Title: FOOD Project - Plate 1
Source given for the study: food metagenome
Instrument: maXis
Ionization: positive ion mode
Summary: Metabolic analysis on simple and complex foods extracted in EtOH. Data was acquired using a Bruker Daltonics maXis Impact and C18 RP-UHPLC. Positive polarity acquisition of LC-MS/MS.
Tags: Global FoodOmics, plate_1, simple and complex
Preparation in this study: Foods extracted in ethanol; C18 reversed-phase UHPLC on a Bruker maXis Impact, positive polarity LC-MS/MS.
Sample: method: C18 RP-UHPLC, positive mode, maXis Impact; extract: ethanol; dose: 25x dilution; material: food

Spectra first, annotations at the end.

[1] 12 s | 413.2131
- Weak, up to 15%: 198.1120	217.1272	232.1172	235.1336	377.1921 [C16H29N2O8+ loss of 2 H2O]	395.2028 [C16H31N2O9+ loss of H2O]
- Medium, 15 to 50%: 234.1339 [C10H20NO5+]	413.2129 [C16H33N2O10+ (precursor)]
- Strong, over 50%: 216.1231 [C10H18NO4+]
[2] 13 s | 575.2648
- Weak, up to 15%: 198.1110	214.1081 [C10H16NO4+]	217.1276	235.1367	378.1760 [C18H22F2N5O2+]	379.1773	395.1965	503.2267	521.2331	539.2437 [C25H30FN9O4+•]	540.2549	558.2646
- Medium, 15 to 50%: 232.1178	396.1864 [C18H24F2N5O3+]	557.2557 [C25H31F2N10O3+ loss of H2O]	575.2675 [C25H33F2N10O4+ (precursor)]
- Strong, over 50%: 216.1231	234.1341
[3] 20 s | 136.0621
- Weak, up to 15%: 94.0405 [C4H4N3+ loss of CH2N2]	109.0515 [C4H5N4+ loss of HCN]	120.0377
- Medium, 15 to 50%: 92.0254 [C4H2N3+ loss of CH4N2]
- Strong, over 50%: 119.0356 [C5H3N4+ loss of NH3]	136.0620 [C5H6N5+ (precursor)]
[4] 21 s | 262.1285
- Weak, up to 15%: 126.0892	150.0895	194.0794
- Medium, 15 to 50%: 84.0820 [C5H10N+]	86.0597 [C4H8NO+]	87.0325	97.0284 [C5H5O2+]	112.0398 [C5H6NO2+]	114.0923 [C6H12NO+]	127.0383	128.0708 [C6H10NO2+]	130.0513 [C5H8NO3+]	131.0540	154.0876 [C8H12NO2+]	161.0659	196.0971 [C10H14NO3+ loss of CH6O3]	217.1272	244.1176
- Strong, over 50%: 84.0455 [C4H6NO+]	136.0621	198.1128 [C10H16NO3+ loss of CH2O2 + H2O]	216.1238 [C10H18NO4+ loss of CH2O2]
[5] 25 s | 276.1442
- Weak, up to 15%: 86.0980	87.0329	88.0412	97.0301	98.0974 [C6H12N+]	112.0404 [C5H6NO2+]	127.0379	138.0533	140.1076 [C8H14NO+]	143.0580	144.1016 [C7H14NO2+]	164.1064	168.1023 [C9H14NO2+]	170.1186 [C9H16NO2+]	213.1328	231.1416	276.1421 [C12H22NO6+ (precursor)]
- Medium, 15 to 50%: 128.1078 [C7H14NO+]	161.0693	212.1278	258.1336 [C12H20NO5+ loss of H2O]
- Strong, over 50%: 230.1387 [C11H20NO4+ loss of CH2O2]
[6] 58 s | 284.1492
- Weak, up to 15%: 97.0287 [C5H5O2+]	103.0560	105.0454	106.0748	107.0856	139.0396 [C7H7O3+]	160.0777	267.1467
- Medium, 15 to 50%: 121.0290 [C7H5O2+]	134.0971 [C9H12N+]	248.1291 [C14H18NO3+ loss of 2 H2O]
- Strong, over 50%: 105.0699 [C8H9+]	266.1397 [C14H20NO4+ loss of H2O]
[7] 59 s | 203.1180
- Weak, up to 15%: 141.0695 [C11H9+ loss of CH6N2O]	143.0731 [C10H9N+•]	144.0581 [C10H8O+•]	147.0681 [C9H9NO+•]	148.0756 [C9H10NO+ loss of C3H5N]	157.0885 [C11H11N+•]	168.0806 [C12H10N+ loss of H2O + NH3]	169.0816	172.0719	184.0759	185.0830	187.0947
- Medium, 15 to 50%: 131.0863 [C10H11+ loss of C2H4N2O]	146.0607 [C9H8NO+ loss of C3H7N]	154.0652 [C11H8N+ loss of CH7NO]	158.0728 [C11H10O+•]	158.0961 [C11H12N+ loss of CH3NO]	159.0807 [C11H11O+ loss of CH4N2]	174.0798 [C10H10N2O+•]
- Strong, over 50%: 170.0606	171.0680 [C11H9NO+•]	186.0917 [C12H12NO+ loss of NH3]
[8] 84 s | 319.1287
- Weak, up to 15%: 160.0758 [C10H10NO+]	240.0875 [C11H14NO5+ loss of C5H5N]	253.0956 [C12H15NO5+•]	303.1242	319.1285 [C16H19N2O5+ (precursor)]
- Medium, 15 to 50%: 229.0978 [C13H13N2O2+ loss of C3H6O3]	257.0927 [C14H13N2O3+ loss of C2H6O2]	302.1206
- Strong, over 50%: 301.1185 [C16H17N2O4+ loss of H2O]
[9] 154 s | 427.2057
- Weak, up to 15%: 150.0898	167.1149	248.1263	265.1449 [C15H21O4+]	373.1806	391.1815
- Medium, 15 to 50%: 145.0296 [C9H5O2+]	178.0583	343.1651 [C16H25NO7+•]
- Strong, over 50%: 177.0559 [C10H9O3+]
[10] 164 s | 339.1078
- Weak, up to 15%: 117.0338 [C8H5O+]	146.0325	149.0607 [C9H9O2+]	178.0590
- Medium, 15 to 50%: 145.0287 [C9H5O2+]
- Strong, over 50%: 177.0545 [C10H9O3+]
[11] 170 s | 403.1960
- Weak, up to 15%: 107.0878	115.9623	121.0662 [C8H9O+]	125.0991	133.9731	136.0848	149.1325 [C11H17+]	150.1360	159.1142	163.0781	181.0863 [C10H13O3+]	196.1423	205.1213	224.1367	241.1394
- Medium, 15 to 50%: 135.0814 [C9H11O+]	135.1185	137.0973 [C9H13O+]	178.1320	195.1383 [C12H19O2+]	223.1346 [C13H19O3+]
- Strong, over 50%: 177.1279 [C12H17O+]
[12] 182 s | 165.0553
- Weak, up to 15%: 65.0393 [C5H5+]	89.0402	92.0596	105.0455	116.9659	123.0453 [C7H7O2+ loss of C2H2O]	148.0389
- Medium, 15 to 50%: 84.9617	120.0528
- Strong, over 50%: 91.0551 [C7H7+ loss of C2H2O3]	119.0495 [C8H7O+ loss of CH2O2]	147.0444 [C9H7O2+ loss of H2O]

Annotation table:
1 (413.2131): C16H33N2O10+; most likely C16H32N2O10 as [M+H]+. No structure assigned. Likely class: Organooxygen compounds.
Structure candidates for C16H32N2O10 [M+H]+, most likely first: O=C(CNCCCCNCC(=O)C(O)C(O)C(O)CO)C(O)C(O)C(O)CO (in silico): 0.06; OC1COC(O)(CNCCCCNCC2(O)OCC(O)C(O)C2O)C(O)C1O (in silico): 0.05; something else: 0.89
2 (575.2648): Best formula C25H32F2N10O4 as [M+H]+; not identified further.
3 (136.0621): Adenine, C5H5N5, [M+H]+, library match (level 2). SMILES Nc1nc[nH]c2ncnc1-2. Belongs to Organoheterocyclic compounds / Imidazopyrimidines.
4 (262.1285): Ion formula C11H20NO6+; adduct and structure open. Likely class: Carboxylic acids and derivatives.
Structure candidates for C11H21NO7 [M+H-H2O]+, most likely first: CC(C)C(NCC(=O)C(O)C(O)C(O)CO)C(=O)O: 0.14; N-(1-deoxy-fructopyranos-1-yl)-valine betaine, CC(C)C(NCC1(O)OCC(O)C(O)C1O)C(=O)O: 0.08; N-(1-Deoxy-1-fructosyl)valine, CC(C)C(NCC1(O)OC(CO)C(O)C1O)C(=O)O: 0.07; something else: 0.71
5 (276.1442): Ion formula C12H22NO6+; adduct and structure open. Likely class: Carboxylic acids and derivatives.
Structure candidates for C12H23NO7 [M+H-H2O]+, most likely first: CC(C)CC(NCC(=O)C(O)C(O)C(O)CO)C(=O)O: 0.18; CC(C)CC(NC(C=O)C(O)C(O)C(O)CO)C(=O)O: 0.16; something else: 0.66
6 (284.1492): C14H22NO5+; most likely C14H21NO5 as [M+H]+. No structure assigned.
Structure candidates for C14H21NO5 [M+H]+, most likely first: 3,4,5,6-tetrahydroxy-2-(2-phenylethylamino)hexanal, O=CC(NCCc1ccccc1)C(O)C(O)C(O)CO: 0.14; OCC1OC(O)(CNCCc2ccccc2)C(O)C1O (in silico): 0.05; OC1COC(O)(CNCCc2ccccc2)C(O)C1O (in silico): 0.05; OCC1(O)OC(CNCCc2ccccc2)C(O)C1O: 0.03; something else: 0.73
7 (203.1180): C12H15N2O+; most likely C12H14N2O as [M+H]+. No structure assigned.
8 (319.1287): C16H19N2O5+; most likely C16H18N2O5 as [M+H]+. No structure assigned.
9 (427.2057): C20H31N2O8+; most likely C20H30N2O8 as [M+H]+. No structure assigned. Likely class: Cinnamic acids and derivatives.
Structure candidates for C20H30N2O8 [M+H]+, most likely first: COc1cc(C=CC(=O)NCCCCNCC(=O)C(O)C(O)C(O)CO)ccc1O (in silico): 0.21; something else: 0.79
10 (339.1078): Ion formula C16H19O8+; adduct and structure open. Likely class: Cinnamic acids and derivatives.
11 (403.1960): C19H31O9+; most likely C19H30O9 as [M+H]+. No structure assigned. Likely class: Fatty Acyls.
12 (165.0553): Ion formula C9H9O3+; adduct and structure open. Likely class: Cinnamic acids and derivatives.
